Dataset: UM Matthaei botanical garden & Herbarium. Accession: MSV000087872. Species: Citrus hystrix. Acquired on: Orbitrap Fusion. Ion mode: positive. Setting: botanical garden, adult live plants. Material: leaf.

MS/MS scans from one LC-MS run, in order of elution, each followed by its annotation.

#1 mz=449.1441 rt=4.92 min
69.034	19	C4H5O+
71.050	12	C4H7O+
85.029	16	C4H5O2+
177.054	16	C10H9O3+
195.029	64	C9H7O5+
219.029	34	C11H7O5+
245.044	36	C13H9O5+
263.055	100	C13H11O6+
281.065	11	C13H13O7+
303.086	29	C16H15O6+
345.097	13	C18H17O7+
369.097	18	C20H17O7+ loss of C2H8O3
395.112	18	C22H19O7+ loss of 3 H2O
413.123	20	C22H21O8+ loss of 2 H2O
ID: The ion is C22H25O10+. Class: Flavonoids. Estimated probability 1.00.

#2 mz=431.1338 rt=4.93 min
69.034	21	C4H5O+
153.018	6	C7H5O4+
165.018	8	C8H5O4+
177.055	15	C10H9O3+
219.029	62	C11H7O5+
245.044	44	C13H9O5+
263.055	100	C13H11O6+
281.065	16	C13H13O7+
315.086	16	C17H15O6+
327.086	14	C18H15O6+
369.097	36	C20H17O7+ loss of C2H6O2
395.112	20	C22H19O7+ loss of 2 H2O
413.123	18	C22H21O8+ loss of H2O
431.134	7	C22H23O9+ precursor
ID: The ion is C22H23O9+. Class: Flavonoids. Estimated probability 0.99.

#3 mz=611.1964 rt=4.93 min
71.050	22	C4H7O+
85.029	29	C4H5O2+
129.055	12	C6H9O3+
153.018	8	C7H5O4+
177.055	8	C10H9O3+
195.029	26	C9H7O5+
219.029	10	C11H7O5+
263.055	16	C13H11O6+
303.086	100	C16H15O6+
315.086	8	C17H15O6+
327.086	6	C18H15O6+
345.097	11	C18H17O7+
369.097	12	C20H17O7+
413.124	8	C22H21O8+
ID: Neohesperidin, C28H34O15, [M+H]+, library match (level 2). SMILES COc1ccc(C2CC(=O)c3c(O)cc(OC4OC(CO)C(O)C(O)C4OC4OC(C)C(O)C(O)C4O)cc3O2)cc1O Could also be Hesperidin (COc1ccc(C2CC(=O)c3c(O)cc(OC4OC(COC5OC(C)C(O)C(O)C5O)C(O)C(O)C4O)cc3O2)cc1O).

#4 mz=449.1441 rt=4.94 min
69.034	20	C4H5O+
85.029	11	C4H5O2+
177.055	13	C10H9O3+
195.029	63	C9H7O5+
219.029	33	C11H7O5+
245.044	34	C13H9O5+
263.055	100	C13H11O6+
303.086	21	C16H15O6+
315.086	11	C17H15O6+
327.086	9	C18H15O6+
345.097	12	C18H17O7+
369.096	19	C20H17O7+ loss of C2H8O3
395.112	19	C22H19O7+ loss of 3 H2O
413.123	22	C22H21O8+ loss of 2 H2O
ID: The ion is C22H25O10+. Class: Flavonoids. Estimated probability 1.00.

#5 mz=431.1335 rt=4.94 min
69.034	24	C4H5O+
153.018	6	C7H5O4+
165.018	8	C8H5O4+
177.055	16	C10H9O3+
219.029	67	C11H7O5+
245.044	45	C13H9O5+
263.055	100	C13H11O6+
281.065	15	C13H13O7+
315.086	17	C17H15O6+
327.086	15	C18H15O6+
369.097	38	C20H17O7+ loss of C2H6O2
395.112	23	C22H19O7+ loss of 2 H2O
413.123	18	C22H21O8+ loss of H2O
431.134	8	C22H23O9+ precursor
ID: The ion is C22H23O9+. Class: Flavonoids. Estimated probability 0.99.

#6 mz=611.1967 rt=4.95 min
71.050	21	C4H7O+
85.029	32	C4H5O2+
129.055	13	C6H9O3+
153.018	8	C7H5O4+
177.054	8	C10H9O3+
195.029	25	C9H7O5+
219.029	10	C11H7O5+
263.055	17	C13H11O6+
303.086	100	C16H15O6+
315.086	7	C17H15O6+
327.086	8	C18H15O6+
345.097	12	C18H17O7+
369.096	15	C20H17O7+
413.123	7	C22H21O8+
ID: Putatively Neohesperidin (C28H34O15, [M+H]+): COc1ccc(C2CC(=O)c3c(O)cc(OC4OC(CO)C(O)C(O)C4OC4OC(C)C(O)C(O)C4O)cc3O2)cc1O The isomer Hesperidin (COc1ccc(C2CC(=O)c3c(O)cc(OC4OC(COC5OC(C)C(O)C(O)C5O)C(O)C(O)C4O)cc3O2)cc1O) fits about as well. Class: Flavonoids.

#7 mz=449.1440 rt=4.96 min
69.034	19	C4H5O+
71.050	11	C4H7O+
85.029	13	C4H5O2+
177.054	12	C10H9O3+
195.029	57	C9H7O5+
219.029	33	C11H7O5+
245.044	34	C13H9O5+
263.055	100	C13H11O6+
303.086	21	C16H15O6+
315.086	11	C17H15O6+
345.097	12	C18H17O7+
369.097	18	C20H17O7+ loss of C2H8O3
395.112	19	C22H19O7+ loss of 3 H2O
413.123	20	C22H21O8+ loss of 2 H2O
ID: The ion is C22H25O10+. Class: Flavonoids. Estimated probability 0.99.

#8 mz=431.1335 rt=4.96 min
69.034	21	C4H5O+
153.018	7	C7H5O4+
165.018	8	C8H5O4+
177.055	15	C10H9O3+
219.029	63	C11H7O5+
245.044	44	C13H9O5+
263.055	100	C13H11O6+
281.065	19	C13H13O7+
315.086	17	C17H15O6+
327.086	15	C18H15O6+
369.097	36	C20H17O7+ loss of C2H6O2
395.112	21	C22H19O7+ loss of 2 H2O
413.123	20	C22H21O8+ loss of H2O
431.133	8	C22H23O9+ precursor
ID: The ion is C22H23O9+. Class: Flavonoids. Estimated probability 0.99.

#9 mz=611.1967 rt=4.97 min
71.050	21	C4H7O+
85.029	28	C4H5O2+
129.055	10	C6H9O3+
153.018	8	C7H5O4+
177.054	7	C10H9O3+
195.029	19	C9H7O5+
219.029	10	C11H7O5+
263.055	12	C13H11O6+
303.086	100	C16H15O6+
315.086	6	C17H15O6+
327.087	7	C18H15O6+
345.097	10	C18H17O7+
369.097	11	C20H17O7+
413.124	7	C22H21O8+
ID: [M+H]+ of C28H34O15: Neohesperidin, COc1ccc(C2CC(=O)c3c(O)cc(OC4OC(CO)C(O)C(O)C4OC4OC(C)C(O)C(O)C4O)cc3O2)cc1O, or an isomer much like it. Class: Flavonoids. Estimated probability 1.00.
Possible structures for C28H34O15 [M+H]+ (probability): Hesperidin, COc1ccc(C2CC(=O)c3c(O)cc(OC4OC(COC5OC(C)C(O)C(O)C5O)C(O)C(O)C4O)cc3O2)cc1O, p=0.30; Neohesperidin, COc1ccc(C2CC(=O)c3c(O)cc(OC4OC(CO)C(O)C(O)C4OC4OC(C)C(O)C(O)C4O)cc3O2)cc1O, p=0.18; Clematin, COc1cc(C2CC(=O)c3c(O)cc(OC4OC(COC5OC(C)C(O)C(O)C5O)C(O)C(O)C4O)cc3O2)ccc1O, p=0.04; none of these, p=0.48

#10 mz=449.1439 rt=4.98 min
69.034	23	C4H5O+
71.050	17	C4H7O+
85.029	19	C4H5O2+
177.055	14	C10H9O3+
195.029	56	C9H7O5+
219.029	31	C11H7O5+
245.044	30	C13H9O5+
263.055	100	C13H11O6+
287.053	13
303.086	35	C16H15O6+
345.096	13	C18H17O7+
369.096	19	C20H17O7+ loss of C2H8O3
395.111	17
413.123	20	C22H21O8+ loss of 2 H2O
ID: Likely formula C22H24O10 ([M+H]+, ion C22H25O10+). Class: Flavonoids. Estimated probability 0.99.

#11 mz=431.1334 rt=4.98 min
69.034	19	C4H5O+
153.019	6	C7H5O4+
177.054	15	C10H9O3+
183.029	6	C8H7O5+
219.029	58	C11H7O5+
245.044	35	C13H9O5+
263.055	100	C13H11O6+
281.066	17	C13H13O7+
315.086	17	C17H15O6+
327.086	12	C18H15O6+
369.097	32	C20H17O7+ loss of C2H6O2
395.113	20	C22H19O7+ loss of 2 H2O
413.122	19	C22H21O8+ loss of H2O
431.137	7	C22H23O9+ precursor
ID: The ion is C22H23O9+. Class: Flavonoids. Estimated probability 0.99.

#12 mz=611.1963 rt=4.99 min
71.050	19	C4H7O+
85.029	28	C4H5O2+
129.055	11	C6H9O3+
153.019	7	C7H5O4+
177.055	8	C10H9O3+
195.029	31	C9H7O5+
219.028	13	C11H7O5+
263.055	11	C13H11O6+
301.071	8
303.086	100	C16H15O6+
315.086	12	C17H15O6+
327.087	7	C18H15O6+
345.097	17	C18H17O7+
369.096	15
ID: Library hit: Neohesperidin; C28H34O15; [M+H]+; C1(=O)CC(c2ccc(OC)c(O)c2)Oc2cc(OC3OC(CO)C(O)C(O)C3OC3OC(C)C(O)C(O)C3O)cc(O)c21. The spectrum does not separate it from Hesperidin (COc1ccc(C2CC(=O)c3c(O)cc(OC4OC(COC5OC(C)C(O)C(O)C5O)C(O)C(O)C4O)cc3O2)cc1O).

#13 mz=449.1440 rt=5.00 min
69.034	16	C4H5O+
71.050	16	C4H7O+
85.029	24	C4H5O2+
177.055	17	C10H9O3+
195.029	56	C9H7O5+
219.029	33	C11H7O5+
245.044	36	C13H9O5+
263.055	100	C13H11O6+
287.055	13	C15H11O6+
303.086	50	C16H15O6+
345.096	16	C18H17O7+
369.096	21
395.112	20	C22H19O7+ loss of 3 H2O
413.124	20	C22H21O8+ loss of 2 H2O
ID: The ion is C22H25O10+. Class: Flavonoids. Estimated probability 1.00.

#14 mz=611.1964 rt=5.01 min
71.050	22	C4H7O+
85.029	29	C4H5O2+
129.055	11	C6H9O3+
153.018	7	C7H5O4+
177.054	7	C10H9O3+
195.029	26	C9H7O5+
219.028	10	C11H7O5+
263.055	12	C13H11O6+
301.070	16	C16H13O6+
302.074	13
303.086	100	C16H15O6+
315.086	10	C17H15O6+
345.096	11	C18H17O7+
369.097	13	C20H17O7+
ID: C28H34O15, seen as [M+H]+. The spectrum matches Neohesperidin, COc1ccc(C2CC(=O)c3c(O)cc(OC4OC(CO)C(O)C(O)C4OC4OC(C)C(O)C(O)C4O)cc3O2)cc1O (MSI level 2). Ambiguous: Hesperidin (COc1ccc(C2CC(=O)c3c(O)cc(OC4OC(COC5OC(C)C(O)C(O)C5O)C(O)C(O)C4O)cc3O2)cc1O) fits too. Belongs to Phenylpropanoids and polyketides / Flavonoids.

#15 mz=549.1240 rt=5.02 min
54.064	5
92.103	7
313.069	31
339.087	7	C19H15O6+
343.081	97	C18H15O7+
353.102	22	C20H17O6+
367.081	72	C20H15O7+
379.024	7
391.081	13	C22H15O7+
409.091	100	C22H17O8+
513.103	36	C25H21O12+ loss of 2 H2O
531.113	16	C25H23O13+ loss of H2O
540.393	6
ID: Likely formula C25H24O14 ([M+H]+, ion C25H25O14+). Estimated probability 0.99.
Possible structures for C25H24O14 [M+H]+ (probability): COc1cc(-c2cc(=O)c3c(O)c(C4OC(COC(=O)CC(=O)O)C(O)C(O)C4O)c(O)cc3o2)ccc1O (in silico), p=0.16; COc1ccc(-c2cc(=O)c3c(O)c(C4OC(COC(=O)CC(=O)O)C(O)C(O)C4O)c(O)cc3o2)cc1O (in silico), p=0.03; none of these, p=0.81

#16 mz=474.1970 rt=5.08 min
65.032	5
97.029	7	C5H5O2+
107.049	77	C7H7O+
109.029	21	C6H5O2+
127.039	100	C6H7O3+
145.905	5
149.060	18	C9H9O2+
193.049	12	C10H9O4+
228.242	6
257.081	24	C15H13O4+
267.711	5
275.090	6
293.102	16	C15H17O6+
379.104	8	C18H19O9+ loss of C3H13NO2
ID: Likely formula C21H28O11 ([M+NH4]+, ion C21H32NO11+). Estimated probability 0.71.

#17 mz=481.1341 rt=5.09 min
127.039	12	C6H7O3+
147.044	3
151.039	100	C8H7O3+
153.018	68	C7H5O4+
182.800	3
193.050	50	C10H9O4+
195.029	8	C9H7O5+
318.068	5
319.081	39	C16H15O7+
336.233	4
352.291	3
ID: The ion is C22H25O12+. Class: Flavonoids. Estimated probability 1.00.

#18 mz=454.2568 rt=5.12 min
86.097	7	C5H12N+
104.107	84	C5H14NO+
184.073	100	C5H15NO4P+
436.246	11	C20H39NO7P+ loss of H2O
454.256	42	C20H41NO8P+ precursor
ID: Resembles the [M+H]+ spectrum of LPC 10:0 (m/z 412.2459); the precursor differs by +C2H2O. Likely C20H40NO8P, observed as [M+H]+. The link is tentative.

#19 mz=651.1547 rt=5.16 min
69.034	3
81.034	4
85.029	15	C4H5O2+
97.029	18	C5H5O2+
99.044	7	C5H7O2+
103.039	17	C4H7O3+
109.029	6	C6H5O2+
127.039	45	C6H7O3+
145.049	17	C6H9O4+
187.060	14	C8H11O5+
205.071	8	C8H13O6+
301.070	11
303.050	100	C15H11O7+
343.082	6	C18H15O7+
ID: The ion is C29H31O17+. Estimated probability 0.98.

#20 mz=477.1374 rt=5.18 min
147.044	4	C9H7O2+
331.073	2
373.088	2
373.126	5	C18H22NaO7+
391.136	37	C18H24NaO8+ loss of C3H2O3
417.080	3
433.147	100	C20H26NaO9+ loss of CO2
477.137	65	C21H26NaO11+ precursor
ID: Likely formula C21H26O11 ([M+Na]+, ion C21H26NaO11+). Class: Cinnamic acids and derivatives. Estimated probability 0.99.

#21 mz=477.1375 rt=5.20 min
147.044	4	C9H7O2+
373.086	2
373.128	5	C20H21O7+
391.136	37	C18H24NaO8+ loss of C3H2O3
417.079	3
433.147	100	C20H26NaO9+ loss of CO2
477.137	64	C21H26NaO11+ precursor
ID: Likely formula C21H26O11 ([M+Na]+, ion C21H26NaO11+). Class: Cinnamic acids and derivatives. Estimated probability 0.99.

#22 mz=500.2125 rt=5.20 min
109.029	9	C6H5O2+
127.039	10	C6H7O3+
147.044	100	C9H7O2+
165.055	15	C9H9O3+
291.086	5	C15H15O6+
377.086	2
395.097	51
ID: Likely formula C23H30O11 ([M+NH4]+, ion C23H34NO11+). Estimated probability 0.99.

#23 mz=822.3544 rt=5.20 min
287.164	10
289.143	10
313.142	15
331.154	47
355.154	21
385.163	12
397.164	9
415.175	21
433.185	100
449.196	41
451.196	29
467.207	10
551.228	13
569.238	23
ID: No confident match or formula.

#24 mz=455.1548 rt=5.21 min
97.029	3
109.029	10	C6H5O2+
127.039	11	C6H7O3+
147.044	100	C9H7O2+
165.055	9	C9H9O3+
291.086	4
395.097	12	C18H19O10+ loss of C3H8O
ID: The ion is C21H27O11+. Class: Cinnamic acids and derivatives. Estimated probability 0.99.

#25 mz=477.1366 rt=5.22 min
147.044	3
373.086	3
373.128	4	C20H21O7+
391.136	34	C18H24NaO8+ loss of C3H2O3
417.080	3
433.147	100	C20H26NaO9+ loss of CO2
477.137	62	C21H26NaO11+ precursor
ID: Likely formula C21H26O11 ([M+Na]+, ion C21H26NaO11+). Class: Cinnamic acids and derivatives. Estimated probability 0.99.

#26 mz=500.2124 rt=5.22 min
109.029	6	C6H5O2+
127.039	9	C6H7O3+
147.044	100	C9H7O2+
165.054	15	C9H9O3+
291.086	4
377.087	3
395.097	52
ID: Likely formula C23H30O11 ([M+NH4]+, ion C23H34NO11+). Estimated probability 0.99.

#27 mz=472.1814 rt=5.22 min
97.029	2
109.029	8	C6H5O2+
127.039	12	C6H7O3+
147.044	100	C9H7O2+
165.055	14	C9H9O3+
291.086	5	C15H15O6+
377.086	2
395.097	42	C18H19O10+ loss of C3H11NO
ID: Likely formula C21H26O11 ([M+NH4]+, ion C21H30NO11+). Estimated probability 0.99.

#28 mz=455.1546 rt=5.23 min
97.029	3
109.029	10	C6H5O2+
127.039	12	C6H7O3+
147.044	100	C9H7O2+
165.055	8	C9H9O3+
291.086	4
395.097	13	C18H19O10+ loss of C3H8O
ID: The ion is C21H27O11+. Class: Cinnamic acids and derivatives. Estimated probability 0.99.

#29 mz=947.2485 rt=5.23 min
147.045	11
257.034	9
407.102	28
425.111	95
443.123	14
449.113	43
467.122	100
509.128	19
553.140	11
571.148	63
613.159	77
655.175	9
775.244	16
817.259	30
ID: No confident match or formula.

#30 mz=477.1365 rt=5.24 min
147.044	3
331.078	2
373.125	5	C18H22NaO7+
391.136	31	C18H24NaO8+ loss of C3H2O3
417.082	4
433.147	100	C20H26NaO9+ loss of CO2
477.137	70	C21H26NaO11+ precursor
ID: Likely formula C21H26O11 ([M+Na]+, ion C21H26NaO11+). Class: Cinnamic acids and derivatives. Estimated probability 0.99.

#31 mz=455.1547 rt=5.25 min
81.034	3
85.029	6	C4H5O2+
97.029	6	C5H5O2+
99.045	2
105.019	2
109.029	10	C6H5O2+
127.039	13	C6H7O3+
128.043	2
145.050	2
147.044	100	C9H7O2+
165.055	7	C9H9O3+
291.086	3
395.098	13	C18H19O10+ loss of C3H8O
ID: Likely formula C21H26O11 ([M+H]+, ion C21H27O11+). Class: Cinnamic acids and derivatives. Estimated probability 0.98.

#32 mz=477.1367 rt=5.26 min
147.045	2
169.026	3
287.108	3
373.087	2
373.126	5	C18H22NaO7+
391.136	30	C18H24NaO8+ loss of C3H2O3
433.147	100	C20H26NaO9+ loss of CO2
477.136	70	C21H26NaO11+ precursor
ID: Likely formula C21H26O11 ([M+Na]+, ion C21H26NaO11+). Class: Cinnamic acids and derivatives. Estimated probability 0.99.

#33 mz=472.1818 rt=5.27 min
97.029	2
109.029	5	C6H5O2+
127.039	10	C6H7O3+
147.044	100	C9H7O2+
165.055	10	C9H9O3+
255.065	3
291.086	3
395.097	18	C18H19O10+ loss of C3H11NO
ID: Likely formula C21H26O11 ([M+NH4]+, ion C21H30NO11+). Class: Cinnamic acids and derivatives. Estimated probability 0.99.
